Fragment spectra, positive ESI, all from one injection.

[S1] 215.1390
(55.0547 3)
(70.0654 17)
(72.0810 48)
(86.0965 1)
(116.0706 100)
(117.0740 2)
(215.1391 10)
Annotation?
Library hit: Valylproline; C10H18N2O3; [M+H]+; CC(C)C(N)C(=O)N1CCCC1C(=O)O. tR 31 s.

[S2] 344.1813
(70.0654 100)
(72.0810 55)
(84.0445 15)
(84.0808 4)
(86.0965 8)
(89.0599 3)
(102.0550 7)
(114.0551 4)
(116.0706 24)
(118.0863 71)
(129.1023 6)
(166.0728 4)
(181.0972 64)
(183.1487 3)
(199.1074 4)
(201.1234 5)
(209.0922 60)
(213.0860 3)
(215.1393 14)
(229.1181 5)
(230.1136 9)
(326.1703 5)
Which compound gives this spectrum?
Fragment formulas: 209.0922 C10H13N2O3+, 181.0972 C9H13N2O2+, 118.0863 C5H12NO2+, 116.0706 C5H10NO2+, 72.0810 C4H10N+, 70.0654 C4H8N+. Likely formula C15H25N3O6 ([M+H]+, ion C15H26N3O6+). Estimated probability 0.97. tR 34 s.
Chance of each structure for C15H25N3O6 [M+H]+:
Glu-Pro-Val, CC(C)C(NC(=O)C1CCCN1C(=O)C(N)CCC(=O)O)C(=O)O 0.25
Glu-Val-Pro, CC(C)C(NC(=O)C(N)CCC(=O)O)C(=O)N1CCCC1C(=O)O 0.12
something else 0.63

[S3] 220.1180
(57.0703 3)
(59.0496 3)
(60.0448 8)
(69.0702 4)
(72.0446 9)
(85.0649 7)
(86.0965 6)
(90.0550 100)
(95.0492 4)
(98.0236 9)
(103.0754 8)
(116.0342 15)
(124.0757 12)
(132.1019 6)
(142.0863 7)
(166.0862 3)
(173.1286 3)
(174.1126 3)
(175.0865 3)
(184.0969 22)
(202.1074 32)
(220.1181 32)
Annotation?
The precursor loses H2O (water) to 202.1074, H4O2 (two waters) to 184.0969. Neutral formula C9H17NO5 ([M+H]+); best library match pantothenic acid, SMILES CC(C)(CO)C(O)C(=O)NCCC(=O)O. tR 34 s.

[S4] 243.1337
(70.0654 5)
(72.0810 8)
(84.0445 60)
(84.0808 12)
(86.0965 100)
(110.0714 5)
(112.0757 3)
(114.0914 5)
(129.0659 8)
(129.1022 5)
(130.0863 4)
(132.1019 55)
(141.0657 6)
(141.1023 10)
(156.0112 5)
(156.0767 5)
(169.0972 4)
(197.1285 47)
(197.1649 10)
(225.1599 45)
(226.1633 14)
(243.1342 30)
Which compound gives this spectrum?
Composition C11H19N2O4+; not identified further. Estimated probability 1.00. tR 38 s.

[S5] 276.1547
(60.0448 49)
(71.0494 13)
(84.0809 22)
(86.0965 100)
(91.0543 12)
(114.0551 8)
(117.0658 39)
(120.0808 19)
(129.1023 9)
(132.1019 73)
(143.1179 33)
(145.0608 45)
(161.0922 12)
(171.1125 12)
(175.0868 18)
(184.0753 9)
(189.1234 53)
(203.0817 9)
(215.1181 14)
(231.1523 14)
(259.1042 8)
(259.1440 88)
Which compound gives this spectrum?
Main product ions: 132.1019 C6H14NO2+, 86.0965 C5H12N+. Likely formula C11H21N3O5 ([M+H]+, ion C11H22N3O5+). Estimated probability 0.93. tR 43 s.
Chance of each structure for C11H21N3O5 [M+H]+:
Ser-Gly-Leu, CC(C)CC(NC(=O)CNC(=O)C(N)CO)C(=O)O 0.28
Ser-Gly-Ile, CCC(C)C(NC(=O)CNC(=O)C(N)CO)C(=O)O 0.09
something else 0.63

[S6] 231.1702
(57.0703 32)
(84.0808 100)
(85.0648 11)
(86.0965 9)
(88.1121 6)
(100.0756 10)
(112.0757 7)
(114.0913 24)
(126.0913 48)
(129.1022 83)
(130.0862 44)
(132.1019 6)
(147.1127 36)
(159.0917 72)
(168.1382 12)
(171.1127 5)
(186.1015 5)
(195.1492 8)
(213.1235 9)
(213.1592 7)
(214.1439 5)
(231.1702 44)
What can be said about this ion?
Likely formula C11H22N2O3 ([M+H]+, ion C11H23N2O3+). Likely class: Carboxylic acids and derivatives. Estimated probability 0.94. tR 31 s.
Chance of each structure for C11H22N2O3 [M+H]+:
6-amino-2-(3-methylbutanoylamino)hexanoic acid, CC(C)CC(=O)NC(CCCCN)C(=O)O 0.12
Lys-C5:0, CCCCC(=O)NC(CCCCN)C(=O)O (in silico) 0.12
2-amino-6-(pentanoylamino)hexanoic acid, CCCCC(=O)NCCCCC(N)C(=O)O (in silico) 0.03
something else 0.73

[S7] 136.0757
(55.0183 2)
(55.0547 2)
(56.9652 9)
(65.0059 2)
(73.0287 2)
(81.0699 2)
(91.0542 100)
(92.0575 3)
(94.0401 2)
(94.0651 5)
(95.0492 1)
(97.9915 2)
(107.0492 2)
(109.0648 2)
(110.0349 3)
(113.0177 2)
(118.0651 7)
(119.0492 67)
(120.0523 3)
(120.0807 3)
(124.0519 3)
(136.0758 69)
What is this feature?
Composition C8H10NO+; not identified further. Estimated probability 1.00. tR 27 s.

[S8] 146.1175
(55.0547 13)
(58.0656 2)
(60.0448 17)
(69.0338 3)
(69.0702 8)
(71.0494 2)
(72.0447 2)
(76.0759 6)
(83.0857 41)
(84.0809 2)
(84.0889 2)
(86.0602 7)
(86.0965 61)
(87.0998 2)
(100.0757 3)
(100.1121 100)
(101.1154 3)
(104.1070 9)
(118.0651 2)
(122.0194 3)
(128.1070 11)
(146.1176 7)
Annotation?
Composition C7H16NO2+; not identified further. Estimated probability 1.00. tR 38 s.

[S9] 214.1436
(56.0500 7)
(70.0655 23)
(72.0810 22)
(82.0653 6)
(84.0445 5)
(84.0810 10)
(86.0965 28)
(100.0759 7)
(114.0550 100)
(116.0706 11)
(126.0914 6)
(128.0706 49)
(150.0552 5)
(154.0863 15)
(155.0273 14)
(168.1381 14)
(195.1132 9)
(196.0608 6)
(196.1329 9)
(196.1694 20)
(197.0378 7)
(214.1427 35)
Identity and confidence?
Assigned ions: 154.0863 C8H12NO2+, 128.0706 C6H10NO2+, 114.0550 C5H8NO2+, 86.0965 C5H12N+, 72.0810 C4H10N+, 70.0655 C4H8N+. Likely formula C11H19NO3 ([M+H]+, ion C11H20NO3+). Estimated probability 0.92. tR 41 s.

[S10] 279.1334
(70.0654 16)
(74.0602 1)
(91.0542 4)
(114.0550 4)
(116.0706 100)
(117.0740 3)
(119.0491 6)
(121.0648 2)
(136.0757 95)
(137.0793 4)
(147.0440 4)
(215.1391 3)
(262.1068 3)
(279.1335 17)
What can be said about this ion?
Level 2: tyrosyl-proline | C14H18N2O4 | [M+H]+ | NC(Cc1ccc(O)cc1)C(=O)N1CCCC1C(=O)O. tR 36 s.

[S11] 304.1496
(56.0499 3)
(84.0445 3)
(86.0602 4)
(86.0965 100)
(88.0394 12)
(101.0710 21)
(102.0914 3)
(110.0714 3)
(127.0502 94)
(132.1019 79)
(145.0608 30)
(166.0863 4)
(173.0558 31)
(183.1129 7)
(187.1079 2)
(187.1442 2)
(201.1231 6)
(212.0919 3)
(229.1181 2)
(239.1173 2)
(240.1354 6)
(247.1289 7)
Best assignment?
Likely formula C12H21N3O6 ([M+H]+, ion C12H22N3O6+). Estimated probability 0.98. tR 39 s.
Chance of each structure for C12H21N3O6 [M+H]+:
Gly-Asp-Leu, CC(C)CC(NC(=O)C(CC(=O)O)NC(=O)CN)C(=O)O 0.11
Gly-Asp-Ile, CCC(C)C(NC(=O)C(CC(=O)O)NC(=O)CN)C(=O)O 0.11
something else 0.78

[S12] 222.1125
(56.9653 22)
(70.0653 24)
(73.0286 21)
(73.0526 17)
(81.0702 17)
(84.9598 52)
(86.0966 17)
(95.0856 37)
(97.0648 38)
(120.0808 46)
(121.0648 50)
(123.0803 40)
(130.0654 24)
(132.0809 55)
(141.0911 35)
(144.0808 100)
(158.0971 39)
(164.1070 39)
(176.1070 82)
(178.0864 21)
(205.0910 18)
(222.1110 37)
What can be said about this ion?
Fragments: 176.1070 C11H14NO+, 144.0808 C10H10N+, 132.0809 C9H10N+. Likely formula C12H15NO3 ([M+H]+, ion C12H16NO3+). Estimated probability 0.91. tR 46 s.
Chance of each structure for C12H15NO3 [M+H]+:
2-(2-oxopropylamino)-3-phenylpropanoic acid, CC(=O)CNC(Cc1ccccc1)C(=O)O 0.40
3-phenyl-2-(propanoylamino)propanoic acid, CCC(=O)NC(Cc1ccccc1)C(=O)O 0.06
2-(1-oxopropan-2-ylamino)-3-phenylpropanoic acid, CC(C=O)NC(Cc1ccccc1)C(=O)O 0.04
something else 0.50

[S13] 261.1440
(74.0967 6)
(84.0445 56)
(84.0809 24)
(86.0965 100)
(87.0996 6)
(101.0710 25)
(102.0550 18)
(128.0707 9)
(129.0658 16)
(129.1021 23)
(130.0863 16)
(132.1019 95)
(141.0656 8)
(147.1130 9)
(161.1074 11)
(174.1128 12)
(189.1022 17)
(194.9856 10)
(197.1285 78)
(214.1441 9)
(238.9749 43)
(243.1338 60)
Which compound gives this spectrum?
Likely formula C11H20N2O5 ([M+H]+, ion C11H21N2O5+). Estimated probability 0.96. tR 44 s.
Chance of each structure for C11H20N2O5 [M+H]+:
Glu-Leu, CC(C)CC(NC(=O)C(N)CCC(=O)O)C(=O)O 0.19
glutamylisoleucine, CCC(C)C(NC(=O)C(N)CCC(=O)O)C(=O)O 0.10
something else 0.71

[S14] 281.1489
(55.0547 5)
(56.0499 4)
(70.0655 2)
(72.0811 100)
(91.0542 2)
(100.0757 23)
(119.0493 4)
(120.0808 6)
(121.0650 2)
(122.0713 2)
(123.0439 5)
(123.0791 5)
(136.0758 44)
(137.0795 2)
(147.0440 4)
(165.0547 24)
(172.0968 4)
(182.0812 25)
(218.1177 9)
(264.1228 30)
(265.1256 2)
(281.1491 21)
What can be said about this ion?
Assigned ions: 182.0812 C9H12NO3+, 165.0547 C9H9O3+, 136.0758 C8H10NO+, 123.0439 C7H7O2+, 72.0811 C4H10N+, 55.0547 C4H7+. C14H20N2O4, [M+H]+: Val-Tyr or an isomer (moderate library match). CC(C)C(N)C(=O)NC(Cc1ccc(O)cc1)C(=O)O. tR 33 s.

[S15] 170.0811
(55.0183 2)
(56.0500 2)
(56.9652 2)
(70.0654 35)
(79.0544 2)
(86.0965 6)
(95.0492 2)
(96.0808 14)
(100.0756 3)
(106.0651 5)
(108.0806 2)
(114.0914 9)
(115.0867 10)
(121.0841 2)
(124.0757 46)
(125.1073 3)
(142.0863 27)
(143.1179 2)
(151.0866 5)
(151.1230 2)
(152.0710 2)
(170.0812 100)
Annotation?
Fragment formulas: 142.0863 C7H12NO2+, 124.0757 C7H10NO+, 96.0808 C6H10N+, 70.0654 C4H8N+. Composition C8H12NO3+; not identified further. Estimated probability 1.00. tR 34 s.
Chance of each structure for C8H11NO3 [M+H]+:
CC1OC(=O)C2CCCN2C1=O 0.13
something else 0.87

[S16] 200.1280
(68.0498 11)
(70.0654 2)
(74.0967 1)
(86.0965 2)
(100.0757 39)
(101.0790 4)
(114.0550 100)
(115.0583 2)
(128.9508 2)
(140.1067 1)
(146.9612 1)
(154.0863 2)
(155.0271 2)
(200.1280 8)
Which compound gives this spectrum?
Fragments: 114.0550 C5H8NO2+, 100.0757 C5H10NO+. Composition C10H18NO3+; not identified further. Estimated probability 0.99. tR 38 s.

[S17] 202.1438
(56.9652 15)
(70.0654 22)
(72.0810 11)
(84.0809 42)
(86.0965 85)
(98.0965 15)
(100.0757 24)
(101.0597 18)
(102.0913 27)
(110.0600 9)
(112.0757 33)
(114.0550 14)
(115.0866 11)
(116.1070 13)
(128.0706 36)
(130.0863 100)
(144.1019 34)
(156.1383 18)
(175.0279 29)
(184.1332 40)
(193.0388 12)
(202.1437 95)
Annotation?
Likely formula C10H19NO3 ([M+H]+, ion C10H20NO3+). Estimated probability 0.77. tR 28 s.
Chance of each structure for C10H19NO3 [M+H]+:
CC(=O)CC(C)NC(C(=O)O)C(C)C 0.24
something else 0.76

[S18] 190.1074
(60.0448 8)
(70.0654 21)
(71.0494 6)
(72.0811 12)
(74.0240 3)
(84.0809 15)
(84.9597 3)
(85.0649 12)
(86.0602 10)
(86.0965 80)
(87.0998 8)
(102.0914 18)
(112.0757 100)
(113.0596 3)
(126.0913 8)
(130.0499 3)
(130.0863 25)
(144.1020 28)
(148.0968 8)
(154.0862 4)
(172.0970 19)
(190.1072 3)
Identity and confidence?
Assigned ions: 112.0757 C6H10NO+, 86.0965 C5H12N+. Composition C8H16NO4+; not identified further. Estimated probability 1.00. tR 27 s.

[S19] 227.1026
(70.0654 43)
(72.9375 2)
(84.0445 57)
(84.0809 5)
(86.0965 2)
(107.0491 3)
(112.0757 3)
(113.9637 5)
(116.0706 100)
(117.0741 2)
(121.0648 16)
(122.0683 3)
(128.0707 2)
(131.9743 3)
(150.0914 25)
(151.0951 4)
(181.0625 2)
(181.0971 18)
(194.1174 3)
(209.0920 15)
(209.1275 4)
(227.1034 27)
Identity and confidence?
Fragment formulas: 116.0706 C5H10NO2+, 84.0445 C4H6NO+, 70.0654 C4H8N+. Formula C10H14N2O4, ion [M+H]+. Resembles PyroGlu-Pro (O=C1CCC(C(=O)N2CCCC2C(=O)O)N1) but not peak for peak; possibly an isomer. tR 34 s.

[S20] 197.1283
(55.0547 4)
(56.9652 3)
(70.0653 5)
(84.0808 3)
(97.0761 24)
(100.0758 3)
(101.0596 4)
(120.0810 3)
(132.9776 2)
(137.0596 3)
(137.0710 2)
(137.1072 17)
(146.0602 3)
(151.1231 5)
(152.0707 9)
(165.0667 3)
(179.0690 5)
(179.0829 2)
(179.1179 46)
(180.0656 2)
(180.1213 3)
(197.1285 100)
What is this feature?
Composition C10H17N2O2+; not identified further. Estimated probability 1.00. tR 45 s.

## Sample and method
Source given for the study: environmental samples
MS platform: Q Exactive
Preparation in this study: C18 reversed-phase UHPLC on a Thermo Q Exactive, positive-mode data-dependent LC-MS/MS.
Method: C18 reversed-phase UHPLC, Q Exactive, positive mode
Project: EMP 500 Metabolomics
Keywords: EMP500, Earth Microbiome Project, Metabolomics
